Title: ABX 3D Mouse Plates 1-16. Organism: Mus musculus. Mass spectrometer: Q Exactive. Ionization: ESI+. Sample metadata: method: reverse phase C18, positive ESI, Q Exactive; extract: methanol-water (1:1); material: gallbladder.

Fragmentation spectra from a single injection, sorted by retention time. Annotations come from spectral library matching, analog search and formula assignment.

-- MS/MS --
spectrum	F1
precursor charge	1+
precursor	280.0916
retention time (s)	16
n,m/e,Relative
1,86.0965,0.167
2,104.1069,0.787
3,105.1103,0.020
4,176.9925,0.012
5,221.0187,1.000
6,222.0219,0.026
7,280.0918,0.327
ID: Glycero-3-phosphocholine, C[N+](C)(C)CCOP(=O)([O-])OCC(O)CO; C8H20NO6P, [M+Na]+. No standard was run.
Structure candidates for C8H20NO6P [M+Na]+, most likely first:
Glycero-3-phosphocholine, C[N+](C)(C)CCOP(=O)([O-])OCC(O)CO 0.98
not listed 0.02
Peaks:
86.0965 C5H12N+
104.1069 C5H14NO+ choline
221.0187 C5H11NaO6P+ (*CCOP(=O)([O-])OCC(O)CO)
280.0918 C8H20NNaO6P+ (precursor)

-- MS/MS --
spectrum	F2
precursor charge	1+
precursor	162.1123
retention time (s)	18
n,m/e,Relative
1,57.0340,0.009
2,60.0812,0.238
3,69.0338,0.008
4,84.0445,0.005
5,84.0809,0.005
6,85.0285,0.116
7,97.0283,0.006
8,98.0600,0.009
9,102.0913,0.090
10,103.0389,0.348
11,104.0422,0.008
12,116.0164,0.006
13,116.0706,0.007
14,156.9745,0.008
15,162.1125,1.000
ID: Composition C7H16NO3+; not identified further.
Peaks:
60.0812 C3H10N+
85.0285 C4H5O2+ loss of C3H11NO
102.0913 C5H12NO+ loss of C2H4O2
103.0389 C4H7O3+ loss of C3H9N
162.1125 C7H16NO3+ (precursor)

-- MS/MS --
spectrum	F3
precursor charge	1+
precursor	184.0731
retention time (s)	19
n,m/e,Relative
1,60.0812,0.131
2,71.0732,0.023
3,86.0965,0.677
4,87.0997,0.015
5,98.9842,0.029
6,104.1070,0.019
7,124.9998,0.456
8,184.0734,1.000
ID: Composition C5H15NO4P+; not identified further.
Structure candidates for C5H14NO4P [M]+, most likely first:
Phosphocholine, C[N+](C)(C)CCOP(=O)([O-])O 0.48
not listed 0.52
Peaks:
60.0812 C3H10N+
86.0965 C5H12N+ loss of H3PO4
98.9842 H4O4P+ loss of C5H11N
124.9998 C2H6O4P+ loss of C3H9N
184.0734 C5H15NO4P+ (precursor)

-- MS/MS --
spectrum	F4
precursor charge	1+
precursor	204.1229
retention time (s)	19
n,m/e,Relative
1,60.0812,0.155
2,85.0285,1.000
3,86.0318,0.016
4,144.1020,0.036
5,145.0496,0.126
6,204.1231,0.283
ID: Composition C9H18NO4+; not identified further.
Peaks:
60.0812 C3H10N+
85.0285 C4H5O2+
145.0496 C6H9O4+ loss of C3H9N
204.1231 C9H18NO4+ (precursor)

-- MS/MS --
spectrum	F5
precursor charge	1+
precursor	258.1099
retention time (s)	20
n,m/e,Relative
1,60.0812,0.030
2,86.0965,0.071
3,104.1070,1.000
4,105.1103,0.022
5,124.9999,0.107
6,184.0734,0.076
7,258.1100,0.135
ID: Glycero-3-phosphocholine, C8H21NO6P, [M]+, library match (level 2). SMILES C[N+](C)(C)CCOP(=O)(O)OCC(O)CO.
Peaks:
60.0812 C3H10N+
86.0965 C5H12N+
104.1070 C5H14NO+
124.9999 C2H6O4P+
184.0734 C5H15NO4P+ loss of C3H6O2
258.1100 C8H21NO6P+ (precursor)

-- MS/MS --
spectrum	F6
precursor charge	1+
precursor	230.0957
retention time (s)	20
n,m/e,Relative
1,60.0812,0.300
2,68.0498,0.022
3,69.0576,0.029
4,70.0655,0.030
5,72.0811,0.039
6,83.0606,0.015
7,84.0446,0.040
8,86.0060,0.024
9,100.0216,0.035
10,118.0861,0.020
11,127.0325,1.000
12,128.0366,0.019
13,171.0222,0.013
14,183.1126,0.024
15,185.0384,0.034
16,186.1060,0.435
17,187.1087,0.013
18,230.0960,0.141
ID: [M+H]+, C9H15N3O2S, C[N+](C)(C)C(Cc1c[nH]c(=S)[nH]1)C(=O)[O-], Ergothioneine [level 2].
Peaks:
60.0812 C3H10N+ protonated trimethylamine
68.0498 C4H6N+
83.0606 C4H7N2+
86.0060 C3H4NS+
100.0216 C4H6NS+
127.0325 C5H7N2S+
171.0222 C6H7N2O2S+ loss of C3H9N
186.1060 C8H16N3S+ loss of CO2
230.0960 C9H16N3O2S+ (precursor)

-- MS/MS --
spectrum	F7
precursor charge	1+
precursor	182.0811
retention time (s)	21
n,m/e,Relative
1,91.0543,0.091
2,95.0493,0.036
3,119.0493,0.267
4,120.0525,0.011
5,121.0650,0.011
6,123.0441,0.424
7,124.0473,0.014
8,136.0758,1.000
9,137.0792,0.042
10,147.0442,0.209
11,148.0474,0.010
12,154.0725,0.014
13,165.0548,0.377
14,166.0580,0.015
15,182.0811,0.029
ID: Neutral formula C9H11NO3 ([M+H]+); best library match Tyrosine, SMILES NC(Cc1ccc(O)cc1)C(=O)O.
Peaks:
91.0543 C7H7+ loss of C2H5NO3
95.0493 C6H7O+ loss of C3H5NO2
119.0493 C8H7O+ loss of CH5NO2
121.0650 C8H9O+ loss of CH3NO2
123.0441 C7H7O2+ loss of C2H5NO
136.0758 C8H10NO+ loss of CH2O2
147.0442 C9H7O2+ loss of H2O + NH3
165.0548 C9H9O3+ loss of NH3
182.0811 C9H12NO3+ (precursor)

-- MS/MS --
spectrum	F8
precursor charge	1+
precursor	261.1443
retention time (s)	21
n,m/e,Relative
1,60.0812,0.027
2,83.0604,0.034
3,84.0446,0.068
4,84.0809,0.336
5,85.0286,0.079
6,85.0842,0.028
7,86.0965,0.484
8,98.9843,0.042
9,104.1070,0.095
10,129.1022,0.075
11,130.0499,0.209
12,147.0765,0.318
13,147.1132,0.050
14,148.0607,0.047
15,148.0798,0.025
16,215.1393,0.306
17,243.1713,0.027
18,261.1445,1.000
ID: Composition C11H21N2O5+; not identified further.
Structure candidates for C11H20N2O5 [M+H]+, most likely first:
gamma-Glu-Ile, CCC(C)C(NC(=O)CCC(N)C(=O)O)C(=O)O 0.11
gamma-Glutamylleucine, CC(C)CC(NC(=O)CCC(N)C(=O)O)C(=O)O 0.05
not listed 0.84
Peaks:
60.0812 C3H10N+
83.0604 C4H7N2+
84.0446 C4H6NO+
84.0809 C5H10N+
85.0286 C4H5O2+
86.0965 C5H12N+
104.1070 C5H14NO+
129.1022 C6H13N2O+
130.0499 C5H8NO3+
147.0765 C5H11N2O3+
147.1132 C6H15N2O2+
148.0607 C5H10NO4+
215.1393 C10H19N2O3+ loss of CH2O2
261.1445 C11H21N2O5+ (precursor)

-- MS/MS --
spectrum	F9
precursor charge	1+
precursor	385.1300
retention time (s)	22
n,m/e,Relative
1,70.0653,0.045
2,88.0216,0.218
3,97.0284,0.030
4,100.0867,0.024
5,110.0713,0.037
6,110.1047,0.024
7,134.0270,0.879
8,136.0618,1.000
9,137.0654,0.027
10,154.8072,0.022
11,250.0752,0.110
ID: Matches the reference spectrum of S-adenosylhomocysteine. Formula C14H20N6O5S, ion [M+H]+, structure Nc1ncnc2c1ncn2C1OC(CSCCC(N)C(=O)O)C(O)C1O.
Peaks:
88.0216 C3H6NS+
97.0284 C5H5O2+
134.0270 C4H8NO2S+ (*SCCC(N)C(=O)O)
136.0618 C5H6N5+ protonated adenine

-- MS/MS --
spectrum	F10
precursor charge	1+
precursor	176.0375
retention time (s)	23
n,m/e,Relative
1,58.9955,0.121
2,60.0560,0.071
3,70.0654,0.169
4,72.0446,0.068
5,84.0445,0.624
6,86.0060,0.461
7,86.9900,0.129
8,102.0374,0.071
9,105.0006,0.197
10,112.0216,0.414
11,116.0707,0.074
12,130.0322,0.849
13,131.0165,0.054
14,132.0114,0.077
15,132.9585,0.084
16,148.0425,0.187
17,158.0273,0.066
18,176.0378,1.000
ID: Composition C6H10NO3S+; not identified further.
Peaks:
58.9955 C2H3S+
70.0654 C4H8N+
72.0446 C3H6NO+
84.0445 C4H6NO+ loss of C2H4O2S
86.0060 C3H4NS+ loss of C3H6O3
86.9900 C3H3OS+ loss of C3H7NO2
102.0374 C4H8NS+ loss of C2H2O3
105.0006 C3H5O2S+ loss of C3H5NO
112.0216 C5H6NS+ loss of CH2O2 + H2O
116.0707 C5H10NO2+ loss of COS
130.0322 C5H8NOS+ loss of CH2O2
131.0165 C5H7O2S+ loss of CH3NO
132.0114 C4H6NO2S+ loss of C2H4O
148.0425 C5H10NO2S+ loss of CO
158.0273 C6H8NO2S+ loss of H2O
176.0378 C6H10NO3S+ (precursor)

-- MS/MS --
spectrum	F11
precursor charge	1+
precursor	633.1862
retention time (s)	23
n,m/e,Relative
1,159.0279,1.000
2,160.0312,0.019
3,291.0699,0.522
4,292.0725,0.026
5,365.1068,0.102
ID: Unknown.

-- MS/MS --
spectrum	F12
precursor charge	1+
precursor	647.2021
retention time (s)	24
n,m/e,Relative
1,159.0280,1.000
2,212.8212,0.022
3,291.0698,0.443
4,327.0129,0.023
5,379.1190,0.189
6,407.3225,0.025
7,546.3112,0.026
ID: Unknown.

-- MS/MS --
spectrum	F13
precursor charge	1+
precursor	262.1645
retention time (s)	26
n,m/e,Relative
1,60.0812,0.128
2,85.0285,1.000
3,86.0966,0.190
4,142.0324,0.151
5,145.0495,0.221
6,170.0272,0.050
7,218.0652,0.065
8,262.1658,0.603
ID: [M+H]+ of CAR 5:0;O, C12H23NO5 (rule-based lipid annotation).
Peaks:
60.0812 C3H10N+
85.0285 C4H5O2+
86.0966 C5H12N+
145.0495 C6H9O4+
262.1658 C12H24NO5+ (precursor)

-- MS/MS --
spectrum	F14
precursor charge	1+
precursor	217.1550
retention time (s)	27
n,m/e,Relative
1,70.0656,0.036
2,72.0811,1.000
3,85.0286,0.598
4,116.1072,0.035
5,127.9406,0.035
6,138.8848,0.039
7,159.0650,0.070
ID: Likely formula C10H20N2O3 ([M+H]+, ion C10H21N2O3+).
Structure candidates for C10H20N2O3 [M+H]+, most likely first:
Valylvaline, CC(C)C(N)C(=O)NC(C(=O)O)C(C)C 0.21
2-(2-aminopentanoylamino)-3-methylbutanoic acid, CCCC(N)C(=O)NC(C(=O)O)C(C)C 0.03
not listed 0.76
Peaks:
72.0811 C4H10N+
85.0286 C4H5O2+

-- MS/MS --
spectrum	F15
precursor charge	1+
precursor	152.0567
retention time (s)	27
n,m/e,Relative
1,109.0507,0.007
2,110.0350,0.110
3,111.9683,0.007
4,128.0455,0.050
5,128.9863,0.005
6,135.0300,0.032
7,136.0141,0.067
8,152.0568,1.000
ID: Composition C5H6N5O+; not identified further.
Peaks:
109.0507 C4H5N4+ loss of HNCO
110.0350 C4H4N3O+ loss of CH2N2
135.0300 C5H3N4O+ loss of NH3
152.0568 C5H6N5O+ (precursor)

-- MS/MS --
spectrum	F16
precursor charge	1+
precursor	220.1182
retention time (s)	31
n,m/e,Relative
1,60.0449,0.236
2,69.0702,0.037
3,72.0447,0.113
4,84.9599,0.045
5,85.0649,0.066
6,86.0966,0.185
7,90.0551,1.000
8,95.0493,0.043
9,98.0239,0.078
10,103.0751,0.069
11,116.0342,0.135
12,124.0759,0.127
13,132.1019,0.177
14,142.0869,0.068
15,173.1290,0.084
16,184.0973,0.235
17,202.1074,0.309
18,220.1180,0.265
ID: [M+H]+, C9H17NO5, CC(C)(CO)C(O)C(=O)NCCC(=O)O, pantothenic acid [level 2].
Peaks:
69.0702 C5H9+
72.0447 C3H6NO+
85.0649 C5H9O+
86.0966 C5H12N+
90.0551 C3H8NO2+
95.0493 C6H7O+
98.0239 C4H4NO2+
103.0751 C5H11O2+ (*C(O)C(C)(C)CO)
116.0342 C4H6NO3+ (*C(=O)NCCC(=O)O)
124.0759 C7H10NO+ loss of C2H8O4
142.0869 C7H12NO2+ loss of C2H6O3
184.0973 C9H14NO3+ loss of 2 H2O
202.1074 C9H16NO4+ loss of H2O
220.1180 C9H18NO5+ (precursor)

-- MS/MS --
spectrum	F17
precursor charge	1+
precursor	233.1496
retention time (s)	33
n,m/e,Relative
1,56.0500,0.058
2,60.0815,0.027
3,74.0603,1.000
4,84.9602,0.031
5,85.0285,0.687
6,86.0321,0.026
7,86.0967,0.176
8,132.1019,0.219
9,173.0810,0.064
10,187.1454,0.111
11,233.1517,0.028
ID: Likely formula C10H20N2O4 ([M+H]+, ion C10H21N2O4+).
Peaks:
56.0500 C3H6N+
74.0603 C3H8NO+
85.0285 C4H5O2+
86.0967 C5H12N+
132.1019 C6H14NO2+
173.0810 C8H13O4+ loss of C2H8N2
233.1517 C10H21N2O4+ (precursor)

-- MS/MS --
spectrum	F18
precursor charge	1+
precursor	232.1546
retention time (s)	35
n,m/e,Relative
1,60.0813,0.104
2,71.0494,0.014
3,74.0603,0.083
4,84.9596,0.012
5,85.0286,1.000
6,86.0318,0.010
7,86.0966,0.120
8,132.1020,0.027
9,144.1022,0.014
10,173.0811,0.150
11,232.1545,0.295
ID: CAR 4:0, C11H22NO4, [M]+ (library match). Branching and the place of the chain on the backbone are not determined.
Peaks:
60.0813 C3H10N+
71.0494 C4H7O+
85.0286 C4H5O2+
144.1022 C7H14NO2+ loss of C4H8O2
173.0811 C8H13O4+ loss of C3H9N
232.1545 C11H22NO4+ (precursor)

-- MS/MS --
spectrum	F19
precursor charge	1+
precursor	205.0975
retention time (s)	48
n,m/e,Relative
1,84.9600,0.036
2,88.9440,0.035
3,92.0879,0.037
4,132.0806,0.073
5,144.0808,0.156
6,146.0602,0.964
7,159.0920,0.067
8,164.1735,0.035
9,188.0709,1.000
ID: [M+H]+ of Tryptophan (C11H12N2O2); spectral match. NC(Cc1c[nH]c2ccccc12)C(=O)O Alternative with the same formula: O=C(O)CNCc1c[nH]c2ccccc12.
Peaks:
132.0806 C9H10N+ loss of C2H3NO2
144.0808 C10H10N+ loss of CH3NO2
146.0602 C9H8NO+ loss of C2H5NO
159.0920 C10H11N2+ loss of CH2O2
188.0709 C11H10NO2+ loss of NH3

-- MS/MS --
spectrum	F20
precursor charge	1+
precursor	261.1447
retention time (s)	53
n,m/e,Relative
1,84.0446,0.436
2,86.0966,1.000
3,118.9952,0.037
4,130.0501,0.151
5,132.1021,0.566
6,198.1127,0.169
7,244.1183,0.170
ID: Level 2: gamma-Glutamylleucine | C11H20N2O5 | [M+H]+ | C(CC(C)C)(NC(=O)CCC(N)C(=O)O)C(=O)O A positional isomer or stereoisomer could give the same spectrum.
Peaks:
84.0446 C4H6NO+
86.0966 C5H12N+
130.0501 C5H8NO3+
132.1021 C6H14NO2+
198.1127 C10H16NO3+ loss of CH5NO2
244.1183 C11H18NO5+ loss of NH3

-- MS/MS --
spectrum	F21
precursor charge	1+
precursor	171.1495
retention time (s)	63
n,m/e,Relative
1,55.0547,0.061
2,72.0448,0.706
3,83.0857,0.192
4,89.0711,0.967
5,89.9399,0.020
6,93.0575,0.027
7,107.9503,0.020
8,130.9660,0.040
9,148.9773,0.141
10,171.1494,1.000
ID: Likely formula C9H18N2O ([M+H]+, ion C9H19N2O+).
Structure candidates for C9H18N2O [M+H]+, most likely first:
3-Cyclohexyl-1,1-dimethylurea, CN(C)C(=O)NC1CCCCC1 0.28
not listed 0.72
Peaks:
55.0547 C4H7+
72.0448 C3H6NO+ loss of C6H13N
83.0857 C6H11+ loss of C3H8N2O
89.0711 C3H9N2O+ loss of C6H10
171.1494 C9H19N2O+ (precursor)

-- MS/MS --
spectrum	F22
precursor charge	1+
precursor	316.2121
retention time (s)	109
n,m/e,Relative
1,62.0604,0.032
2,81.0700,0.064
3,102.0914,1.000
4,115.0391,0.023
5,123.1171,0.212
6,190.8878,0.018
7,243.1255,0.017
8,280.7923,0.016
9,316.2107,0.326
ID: Likely formula C16H29NO5 ([M+H]+, ion C16H30NO5+).
Structure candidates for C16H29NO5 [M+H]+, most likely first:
COC(=O)CCC(=O)OCCN1C(C)(C)CC(O)CC1(C)C 0.11
CC1(C)CC(OC(=O)CCCC(=O)O)CC(C)(C)N1CCO (in silico) 0.03
COC(=O)CCC(=O)OC1CC(C)(C)N(CCO)C(C)(C)C1 (in silico) 0.03
not listed 0.83
Peaks:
81.0700 C6H9+
102.0914 C5H12NO+
123.1171 C9H15+
316.2107 C16H30NO5+ (precursor)

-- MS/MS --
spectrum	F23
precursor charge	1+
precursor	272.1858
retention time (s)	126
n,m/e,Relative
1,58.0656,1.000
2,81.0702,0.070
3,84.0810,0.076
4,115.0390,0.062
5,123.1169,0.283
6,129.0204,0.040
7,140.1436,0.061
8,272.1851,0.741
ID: Likely formula C14H25NO4 ([M+H]+, ion C14H26NO4+).
Structure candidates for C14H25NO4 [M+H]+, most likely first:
COC(=O)CCC(=O)OC1CC(C)(C)NC(C)(C)C1 0.25
CC1(C)CC(OC(=O)CCCC(=O)O)CC(C)(C)N1 0.23
CC(CC(=O)OC1CC(C)(C)NC(C)(C)C1)C(=O)O 0.04
not listed 0.48
Peaks:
58.0656 C3H8N+
81.0702 C6H9+
84.0810 C5H10N+
115.0390 C5H7O3+
123.1169 C9H15+
140.1436 C9H18N+
272.1851 C14H26NO4+ (precursor)

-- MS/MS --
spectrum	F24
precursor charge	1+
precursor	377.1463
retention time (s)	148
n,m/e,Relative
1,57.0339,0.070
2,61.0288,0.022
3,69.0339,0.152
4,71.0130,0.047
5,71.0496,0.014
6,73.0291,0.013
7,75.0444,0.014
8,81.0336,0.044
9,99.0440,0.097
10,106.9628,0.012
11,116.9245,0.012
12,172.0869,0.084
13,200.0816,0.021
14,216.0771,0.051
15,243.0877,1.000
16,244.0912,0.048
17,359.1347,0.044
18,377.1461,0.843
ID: Putatively Riboflavin (C17H20N4O6, [M+H]+): Cc1cc2nc3c(O)nc(=O)nc-3n(CC(O)C(O)C(O)CO)c2cc1C.
Peaks:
57.0339 C3H5O+
61.0288 C2H5O2+
69.0339 C4H5O+
71.0130 C3H3O2+
71.0496 C4H7O+
73.0291 C3H5O2+
75.0444 C3H7O2+
81.0336 C5H5O+
99.0440 C5H7O2+
172.0869 C10H10N3+
200.0816 C11H10N3O+
216.0771 C11H10N3O2+
243.0877 C12H11N4O2+ (*n1c2nc(=O)nc(O)c-2nc2cc(C)c(C)cc21)
359.1347 C17H19N4O5+ loss of H2O
377.1461 C17H21N4O6+ (precursor)

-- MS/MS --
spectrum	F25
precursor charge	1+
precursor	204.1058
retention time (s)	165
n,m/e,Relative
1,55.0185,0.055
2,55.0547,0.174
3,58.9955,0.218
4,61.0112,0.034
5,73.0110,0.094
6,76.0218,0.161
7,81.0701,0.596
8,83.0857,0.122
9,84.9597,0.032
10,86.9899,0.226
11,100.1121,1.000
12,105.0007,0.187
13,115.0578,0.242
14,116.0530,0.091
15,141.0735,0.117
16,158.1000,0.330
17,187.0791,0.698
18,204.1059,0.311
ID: Likely formula C9H17NO2S ([M+H]+, ion C9H18NO2S+).
Structure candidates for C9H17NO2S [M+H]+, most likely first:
2-pentyl-1,3-thiazolidine-4-carboxylic acid, CCCCCC1NC(C(=O)O)CS1 0.27
2-pentan-2-yl-1,3-thiazolidine-4-carboxylic acid, CCCC(C)C1NC(C(=O)O)CS1 0.12
CC(C)CCC1NC(C(=O)O)CS1 (in silico) 0.04
CCC(C)CC1NC(C(=O)O)CS1 (in silico) 0.03
not listed 0.54
Peaks:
55.0185 C3H3O+
55.0547 C4H7+
58.9955 C2H3S+
73.0110 C3H5S+
76.0218 C2H6NS+
81.0701 C6H9+
83.0857 C6H11+
86.9899 C3H3OS+
100.1121 C6H14N+
105.0007 C3H5O2S+ loss of C6H13N
115.0578 C6H11S+ loss of C3H7NO2
116.0530 C5H10NS+ loss of C4H8O2
141.0735 C8H13S+ loss of CH5NO2
158.1000 C8H16NS+ loss of CH2O2
187.0791 C9H15O2S+ loss of NH3
204.1059 C9H18NO2S+ (precursor)

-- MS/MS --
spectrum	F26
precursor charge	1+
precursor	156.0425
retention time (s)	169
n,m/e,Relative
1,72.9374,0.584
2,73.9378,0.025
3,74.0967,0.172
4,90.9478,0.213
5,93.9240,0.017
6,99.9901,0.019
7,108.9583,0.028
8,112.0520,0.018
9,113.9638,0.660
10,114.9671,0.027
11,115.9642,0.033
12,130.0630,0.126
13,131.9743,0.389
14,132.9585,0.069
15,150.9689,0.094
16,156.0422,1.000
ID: No confident match or formula.

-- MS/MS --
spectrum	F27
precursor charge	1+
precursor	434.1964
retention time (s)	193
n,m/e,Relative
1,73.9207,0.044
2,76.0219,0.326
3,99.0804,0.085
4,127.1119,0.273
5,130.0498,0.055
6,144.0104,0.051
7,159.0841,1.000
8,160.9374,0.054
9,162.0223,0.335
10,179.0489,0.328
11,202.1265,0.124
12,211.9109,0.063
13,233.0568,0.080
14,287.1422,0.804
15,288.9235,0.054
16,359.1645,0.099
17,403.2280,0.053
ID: Likely formula C18H31N3O7S ([M+H]+, ion C18H32N3O7S+).
Structure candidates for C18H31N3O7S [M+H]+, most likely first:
CCCCCC(=O)CCSCC(NC(=O)CCC(N)C(=O)O)C(=O)NCC(=O)O (in silico) 0.21
not listed 0.79
Peaks:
76.0219 C2H6NS+
99.0804 C6H11O+
127.1119 C8H15O+
130.0498 C5H8NO3+
159.0841 C8H15OS+
162.0223 C5H8NO3S+
202.1265 C10H20NOS+
233.0568 C11H9N2O4+
287.1422 C13H23N2O3S+
359.1645 C16H27N2O5S+ loss of C2H5NO2

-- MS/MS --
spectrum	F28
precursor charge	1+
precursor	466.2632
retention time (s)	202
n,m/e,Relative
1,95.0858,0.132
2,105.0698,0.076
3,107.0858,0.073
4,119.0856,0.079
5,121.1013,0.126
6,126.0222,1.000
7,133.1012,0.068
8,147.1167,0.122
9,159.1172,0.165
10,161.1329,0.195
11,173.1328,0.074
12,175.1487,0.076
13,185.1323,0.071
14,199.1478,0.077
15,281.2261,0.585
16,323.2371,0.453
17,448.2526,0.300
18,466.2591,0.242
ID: Composition C25H40NO5S+; not identified further.
Peaks:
95.0858 C7H11+
105.0698 C8H9+
107.0858 C8H11+
119.0856 C9H11+
121.1013 C9H13+
126.0222 C2H8NO3S+
133.1012 C10H13+
147.1167 C11H15+
159.1172 C12H15+
161.1329 C12H17+
173.1328 C13H17+
175.1487 C13H19+
185.1323 C14H17+
199.1478 C15H19+
281.2261 C21H29+
323.2371 C23H31O+
448.2526 C25H38NO4S+ loss of H2O
466.2591 C25H40NO5S+ (precursor)

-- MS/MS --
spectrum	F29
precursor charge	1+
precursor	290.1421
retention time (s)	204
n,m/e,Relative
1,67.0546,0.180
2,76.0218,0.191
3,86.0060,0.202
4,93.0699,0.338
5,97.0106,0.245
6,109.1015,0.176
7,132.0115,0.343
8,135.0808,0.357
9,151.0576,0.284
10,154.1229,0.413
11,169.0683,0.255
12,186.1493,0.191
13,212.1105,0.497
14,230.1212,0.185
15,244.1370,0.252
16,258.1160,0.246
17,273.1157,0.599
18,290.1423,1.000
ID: Likely formula C13H23NO4S ([M+H]+, ion C13H24NO4S+).
Structure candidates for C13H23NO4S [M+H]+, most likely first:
COC(=O)CCCCCCCC1NC(C(=O)O)CS1 (in silico) 0.19
not listed 0.81
Peaks:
67.0546 C5H7+
76.0218 C2H6NS+
86.0060 C3H4NS+
93.0699 C7H9+
97.0106 C5H5S+
109.1015 C8H13+
132.0115 C4H6NO2S+
135.0808 C9H11O+
151.0576 C9H11S+
154.1229 C9H16NO+
169.0683 C9H13OS+
186.1493 C10H20NO2+
212.1105 C11H18NOS+ loss of C2H6O3
230.1212 C11H20NO2S+ loss of C2H4O2
244.1370 C12H22NO2S+ loss of CH2O2
258.1160 C12H20NO3S+ loss of CH4O
273.1157 C13H21O4S+ loss of NH3
290.1423 C13H24NO4S+ (precursor)
